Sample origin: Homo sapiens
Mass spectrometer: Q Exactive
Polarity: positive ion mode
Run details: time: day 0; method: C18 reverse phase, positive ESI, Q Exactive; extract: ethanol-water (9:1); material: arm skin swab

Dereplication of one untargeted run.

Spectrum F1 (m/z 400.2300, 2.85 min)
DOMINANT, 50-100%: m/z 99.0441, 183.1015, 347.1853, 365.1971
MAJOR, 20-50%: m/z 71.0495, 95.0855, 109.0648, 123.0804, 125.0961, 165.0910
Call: C20H34NO7+; most likely C20H30O7 as [M+NH4]+. No structure assigned.
Fragment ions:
  71.0495 C4H7O+
  95.0855 C7H11+
  99.0441 C5H7O2+
  109.0648 C7H9O+
  165.0910 C10H13O2+
  183.1015 C10H15O3+
  347.1853 C20H27O5+ (loss of 2 H2O + NH3)
  365.1971 C20H29O6+ (loss of H2O + NH3)

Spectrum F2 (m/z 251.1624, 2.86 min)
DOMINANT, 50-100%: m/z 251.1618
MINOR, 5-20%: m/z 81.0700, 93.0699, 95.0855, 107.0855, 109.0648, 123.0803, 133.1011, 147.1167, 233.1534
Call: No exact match. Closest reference: Dihydroartemisinin, CC1CCC2C(C)C(O)OC3OC4(C)CCC1C32OO4 ([M+H-2H2O]+ 249.1485), shifted by +2.0157 (+H2). Ion formula C15H23O3+. Reads as two more hydrogens (a reduced form). The formula is firmer than the structure.
Fragment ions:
  81.0700 C6H9+ (loss of C9H14O3)
  93.0699 C7H9+ (loss of C8H14O3)
  95.0855 C7H11+ (loss of C8H12O3)
  107.0855 C8H11+ (loss of C7H12O3)
  109.0648 C7H9O+ (loss of C8H14O2)
  133.1011 C10H13+ (loss of C5H10O3)
  147.1167 C11H15+ (loss of C4H8O3)
  233.1534 C15H21O2+ (loss of H2O)
  251.1618 C15H23O3+ precursor

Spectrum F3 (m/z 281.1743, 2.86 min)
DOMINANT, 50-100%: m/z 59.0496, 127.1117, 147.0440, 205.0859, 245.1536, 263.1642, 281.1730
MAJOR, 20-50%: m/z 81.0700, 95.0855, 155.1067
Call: Ion formula C16H25O4+; adduct and structure open.
Fragment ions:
  59.0496 C3H7O+
  81.0700 C6H9+
  95.0855 C7H11+ (loss of C9H14O4)
  127.1117 C8H15O+ (loss of C8H10O3)
  147.0440 C9H7O2+ (loss of C7H18O2)
  155.1067 C9H15O2+ (loss of C7H10O2)
  245.1536 C16H21O2+ (loss of 2 H2O)
  263.1642 C16H23O3+ (loss of H2O)
  281.1730 C16H25O4+ precursor

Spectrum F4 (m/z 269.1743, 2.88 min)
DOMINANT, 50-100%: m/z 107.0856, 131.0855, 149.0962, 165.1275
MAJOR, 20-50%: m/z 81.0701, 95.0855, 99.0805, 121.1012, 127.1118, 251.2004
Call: Ion formula C15H25O4+; adduct and structure open.
Fragment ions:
  81.0701 C6H9+ (loss of C9H16O4)
  95.0855 C7H11+ (loss of C8H14O4)
  99.0805 C6H11O+ (loss of C9H14O3)
  107.0856 C8H11+ (loss of C7H14O4)
  121.1012 C9H13+ (loss of C6H12O4)
  127.1118 C8H15O+ (loss of C7H10O3)
  131.0855 C10H11+ (loss of C5H14O4)
  149.0962 C10H13O+ (loss of C5H12O3)
  165.1275 C11H17O+ (loss of C4H8O3)

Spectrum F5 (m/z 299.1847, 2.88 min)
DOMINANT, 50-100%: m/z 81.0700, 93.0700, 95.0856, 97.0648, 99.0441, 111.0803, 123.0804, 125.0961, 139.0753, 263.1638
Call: Ion formula C16H27O5+; adduct and structure open.
Fragment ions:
  81.0700 C6H9+
  93.0700 C7H9+
  95.0856 C7H11+
  97.0648 C6H9O+
  99.0441 C5H7O2+
  111.0803 C7H11O+ (loss of C9H16O4)
  139.0753 C8H11O2+ (loss of C8H16O3)
  263.1638 C16H23O3+ (loss of 2 H2O)

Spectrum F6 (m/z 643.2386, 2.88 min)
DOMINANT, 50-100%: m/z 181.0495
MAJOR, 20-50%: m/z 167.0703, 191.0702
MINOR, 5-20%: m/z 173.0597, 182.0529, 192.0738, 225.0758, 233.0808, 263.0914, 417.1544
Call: [M+H]+ of HDPP-syringaresinol (C33H38O13); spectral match. COc1cc(C(=O)C(CO)Oc2c(OC)cc(C3OCC4C(c5cc(OC)c(O)c(OC)c5)OCC34)cc2OC)cc(OC)c1O.
Fragment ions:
  167.0703 C9H11O3+
  173.0597 C11H9O2+
  181.0495 C9H9O4+ from *C(=O)c1cc(OC)c(O)c(OC)c1
  191.0702 C11H11O3+
  225.0758 C11H13O5+ from *C(CO)C(=O)c1cc(OC)c(O)c(OC)c1
  233.0808 C13H13O4+
  263.0914 C14H15O5+
  417.1544 C22H25O8+

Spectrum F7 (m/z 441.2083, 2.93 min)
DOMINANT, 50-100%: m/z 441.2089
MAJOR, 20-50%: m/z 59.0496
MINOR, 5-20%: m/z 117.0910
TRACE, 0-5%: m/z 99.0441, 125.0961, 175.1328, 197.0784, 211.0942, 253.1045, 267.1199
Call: C20H34NaO9+; most likely C20H34O9 as [M+Na]+. No structure assigned.
Fragment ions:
  59.0496 C3H7O+
  99.0441 C5H7O2+
  117.0910 C6H13O2+
  175.1328 C9H19O3+
  197.0784 C8H14NaO4+
  211.0942 C9H16NaO4+
  253.1045 C11H18NaO5+ (loss of C9H16O4)
  267.1199 C12H20NaO5+ (loss of C8H14O4)
  441.2089 C20H34NaO9+ precursor

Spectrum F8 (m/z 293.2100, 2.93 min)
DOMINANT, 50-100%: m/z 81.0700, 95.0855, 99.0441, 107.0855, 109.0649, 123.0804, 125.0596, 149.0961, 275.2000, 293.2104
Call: Ion formula C18H29O3+; adduct and structure open. Likely class: Fatty Acyls.
Fragment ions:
  81.0700 C6H9+
  95.0855 C7H11+ (loss of C11H18O3)
  99.0441 C5H7O2+ (loss of C13H22O)
  107.0855 C8H11+ (loss of C10H18O3)
  109.0649 C7H9O+ (loss of C11H20O2)
  125.0596 C7H9O2+ (loss of C11H20O)
  149.0961 C10H13O+ (loss of C8H16O2)
  275.2000 C18H27O2+ (loss of H2O)
  293.2104 C18H29O3+ precursor

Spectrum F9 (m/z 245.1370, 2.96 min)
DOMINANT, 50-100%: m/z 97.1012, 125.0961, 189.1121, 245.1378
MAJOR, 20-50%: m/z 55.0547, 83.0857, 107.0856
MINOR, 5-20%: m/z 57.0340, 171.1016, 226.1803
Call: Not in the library, but it fragments like Diethyl 2-methyl-3-oxosuccinate (CCOC(=O)C(=O)C(C)C(=O)OCC) offset by +42.0470 = +C3H6. Ion C12H21O5+, neutral C12H20O5. The link is tentative.
Fragment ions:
  55.0547 C4H7+ (loss of C8H14O5)
  57.0340 C3H5O+ (loss of C9H16O4)
  83.0857 C6H11+ (loss of C6H10O5)
  97.1012 C7H13+ (loss of C5H8O5)
  107.0856 C8H11+ (loss of C4H10O5)
  171.1016 C9H15O3+ (loss of C3H6O2)
  189.1121 C9H17O4+ (loss of C3H4O)
  245.1378 C12H21O5+ precursor

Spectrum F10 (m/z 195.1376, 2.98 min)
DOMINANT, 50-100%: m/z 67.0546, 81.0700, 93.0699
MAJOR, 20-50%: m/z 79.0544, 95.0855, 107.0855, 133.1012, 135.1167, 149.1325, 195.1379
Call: Ion formula C12H19O2+; adduct and structure open.
Fragment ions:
  67.0546 C5H7+ (loss of C7H12O2)
  79.0544 C6H7+ (loss of C6H12O2)
  81.0700 C6H9+ (loss of C6H10O2)
  93.0699 C7H9+ (loss of C5H10O2)
  95.0855 C7H11+ (loss of C5H8O2)
  107.0855 C8H11+ (loss of C4H8O2)
  133.1012 C10H13+ (loss of C2H6O2)
  135.1167 C10H15+ (loss of C2H4O2)
  149.1325 C11H17+ (loss of CH2O2)
  195.1379 C12H19O2+ precursor

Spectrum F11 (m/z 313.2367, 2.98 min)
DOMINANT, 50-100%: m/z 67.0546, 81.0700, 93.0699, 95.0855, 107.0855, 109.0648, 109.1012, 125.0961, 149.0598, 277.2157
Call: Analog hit: FA 18:3;O | [M+H]+ | delta +18.0106 | +H2O. That gives C18H33O4+. The formula is firmer than the structure.
Fragment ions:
  67.0546 C5H7+
  81.0700 C6H9+
  93.0699 C7H9+
  95.0855 C7H11+
  107.0855 C8H11+
  109.0648 C7H9O+
  109.1012 C8H13+
  277.2157 C18H29O2+ (loss of 2 H2O)

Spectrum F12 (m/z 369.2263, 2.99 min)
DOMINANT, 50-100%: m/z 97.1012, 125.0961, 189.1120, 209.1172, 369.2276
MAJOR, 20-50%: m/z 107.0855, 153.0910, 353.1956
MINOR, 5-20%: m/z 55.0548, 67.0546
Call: Ion formula C20H33O6+; adduct and structure open.
Fragment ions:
  55.0548 C4H7+
  67.0546 C5H7+
  97.1012 C7H13+
  107.0855 C8H11+
  153.0910 C9H13O2+
  189.1120 C9H17O4+ (loss of C11H16O2)
  209.1172 C12H17O3+ (loss of C8H16O3)
  353.1956 C19H29O6+ (loss of CH4)
  369.2276 C20H33O6+ precursor
